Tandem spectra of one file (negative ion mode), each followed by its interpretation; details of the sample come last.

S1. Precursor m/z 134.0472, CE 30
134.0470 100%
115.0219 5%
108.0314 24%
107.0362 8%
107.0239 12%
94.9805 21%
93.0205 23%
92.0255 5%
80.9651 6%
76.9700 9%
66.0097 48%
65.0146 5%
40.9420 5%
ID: Likely formula C5H5N5 ([M-H]-, ion C5H4N5-). Elutes at 9.3 min.
Structure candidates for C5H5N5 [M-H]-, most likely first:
  Adenine, Nc1nc[nH]c2ncnc1-2: 0.12
  7-methyl-[1,2,4]triazolo[1,5-a][1,3,5]triazine, Cc1ncnc2ncnn12: 0.12
  other: 0.76
Annotated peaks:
  65.0146 C3HN2- (C2H3N3 lost)
  92.0255 C4H2N3- (CH2N2 lost)
  107.0362 C4H3N4- (HCN lost)
  134.0470 C5H4N5- precursor

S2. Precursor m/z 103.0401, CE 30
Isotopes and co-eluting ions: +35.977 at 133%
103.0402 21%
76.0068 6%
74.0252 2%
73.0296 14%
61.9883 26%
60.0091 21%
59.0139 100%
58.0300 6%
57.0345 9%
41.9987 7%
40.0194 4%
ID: Composition C4H7O3-; not identified further. Elutes at 9.4 min.
Annotated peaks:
  57.0345 C3H5O- (CH2O2 lost)
  59.0139 C2H3O2- (C2H4O lost)
  73.0296 C3H5O2- (CH2O lost)
  103.0402 C4H7O3- precursor

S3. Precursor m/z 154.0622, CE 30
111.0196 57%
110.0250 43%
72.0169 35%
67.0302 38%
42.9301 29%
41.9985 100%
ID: Composition C6H8N3O2-; not identified further. Elutes at 9.4 min.
Annotated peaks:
  41.9985 CNO-
  67.0302 C3H3N2- (C3H5NO2 lost)
  110.0250 C5H4NO2- (CH4N2 lost)
  111.0196 C4H3N2O2- (C2H5N lost)

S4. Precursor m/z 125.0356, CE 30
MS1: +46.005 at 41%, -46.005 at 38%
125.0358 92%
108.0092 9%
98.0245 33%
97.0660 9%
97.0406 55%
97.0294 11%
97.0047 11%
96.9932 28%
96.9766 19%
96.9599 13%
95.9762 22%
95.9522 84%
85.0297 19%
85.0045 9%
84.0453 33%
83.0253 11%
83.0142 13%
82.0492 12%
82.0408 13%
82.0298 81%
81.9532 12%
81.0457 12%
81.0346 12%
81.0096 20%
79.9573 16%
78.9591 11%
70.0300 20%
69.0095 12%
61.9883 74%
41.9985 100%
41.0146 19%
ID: Composition C5H5N2O2-; not identified further. Elutes at 9.4 min.
Annotated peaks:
  41.9985 CNO- (C4H5NO lost)
  69.0095 C2HN2O- (C3H4O lost)
  70.0300 C3H4NO- (C2HNO lost)
  81.0096 C3HN2O- (C2H4O lost)
  81.0457 C4H5N2- (CO2 lost)
  82.0298 C4H4NO- (HNCO lost)
  83.0142 C4H3O2- (CH2N2 lost)
  83.0253 C3H3N2O- (C2H2O lost)
  85.0045 C2HN2O2- (C3H4 lost)
  85.0297 C4H5O2- (CN2 lost)
  97.0047 C3HN2O2- (C2H4 lost)
  97.0406 C4H5N2O- (CO lost)
  98.0245 C4H4NO2- (HCN lost)
  125.0358 C5H5N2O2- precursor

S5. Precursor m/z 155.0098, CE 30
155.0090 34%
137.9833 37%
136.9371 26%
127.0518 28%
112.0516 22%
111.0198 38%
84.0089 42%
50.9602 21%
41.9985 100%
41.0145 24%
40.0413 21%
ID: Likely formula C5H4N2O4 ([M-H]-, ion C5H3N2O4-). Elutes at 9.4 min.
Structure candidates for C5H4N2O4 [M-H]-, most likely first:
  Orotic acid, O=C(O)c1cc(O)nc(O)n1: 0.10
  2,4-dihydroxypyrimidine-5-carboxylic acid, O=C(O)c1c[nH]c(=O)[nH]c1=O: 0.07
  (2,5-dioxofuran-3-yl)urea, NC(=O)NC1=CC(=O)OC1=O: 0.04
  2,4,6-trioxo-1,3-diazinane-5-carbaldehyde, O=CC1C(=O)NC(=O)NC1=O: 0.03
  other: 0.76
Annotated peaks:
  41.9985 CNO-
  84.0089 C3H2NO2- (C2HNO2 lost)
  111.0198 C4H3N2O2- (CO2 lost)
  155.0090 C5H3N2O4- precursor

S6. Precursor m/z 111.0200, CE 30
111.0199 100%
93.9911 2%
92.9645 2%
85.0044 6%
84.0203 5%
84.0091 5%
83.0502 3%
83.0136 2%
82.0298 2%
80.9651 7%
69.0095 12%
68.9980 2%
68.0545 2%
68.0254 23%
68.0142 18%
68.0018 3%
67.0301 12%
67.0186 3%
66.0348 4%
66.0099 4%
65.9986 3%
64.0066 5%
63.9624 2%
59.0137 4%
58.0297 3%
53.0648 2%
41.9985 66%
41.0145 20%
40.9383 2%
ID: Composition C4H3N2O2-; not identified further. Elutes at 9.4 min.
Annotated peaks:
  41.9985 CNO- (C3H3NO lost)
  65.9986 C3NO- (CH3NO lost)
  67.0301 C3H3N2- (CO2 lost)
  68.0142 C3H2NO- (HNCO lost)
  69.0095 C2HN2O- (C2H2O lost)
  84.0091 C3H2NO2- (HCN lost)
  85.0044 C2HN2O2- (C2H2 lost)
  111.0199 C4H3N2O2- precursor

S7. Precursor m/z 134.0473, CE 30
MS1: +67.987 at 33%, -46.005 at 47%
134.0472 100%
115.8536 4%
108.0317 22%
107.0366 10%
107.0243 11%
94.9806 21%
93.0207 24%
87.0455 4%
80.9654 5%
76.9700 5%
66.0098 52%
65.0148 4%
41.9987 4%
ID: Composition C5H4N5-; not identified further. Elutes at 9.4 min.
Annotated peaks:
  65.0148 C3HN2- (C2H3N3 lost)
  107.0366 C4H3N4- (HCN lost)
  134.0472 C5H4N5- precursor

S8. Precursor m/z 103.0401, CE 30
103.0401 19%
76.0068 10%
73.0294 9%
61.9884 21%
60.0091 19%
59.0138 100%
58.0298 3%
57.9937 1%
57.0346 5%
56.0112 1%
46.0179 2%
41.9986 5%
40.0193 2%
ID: Composition C4H7O3-; not identified further. Elutes at 9.4 min.
Annotated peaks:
  57.0346 C3H5O- (CH2O2 lost)
  59.0138 C2H3O2- (C2H4O lost)
  73.0294 C3H5O2- (CH2O lost)
  103.0401 C4H7O3- precursor

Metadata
Instrument: Thermo Orbitrap Exploris 120
This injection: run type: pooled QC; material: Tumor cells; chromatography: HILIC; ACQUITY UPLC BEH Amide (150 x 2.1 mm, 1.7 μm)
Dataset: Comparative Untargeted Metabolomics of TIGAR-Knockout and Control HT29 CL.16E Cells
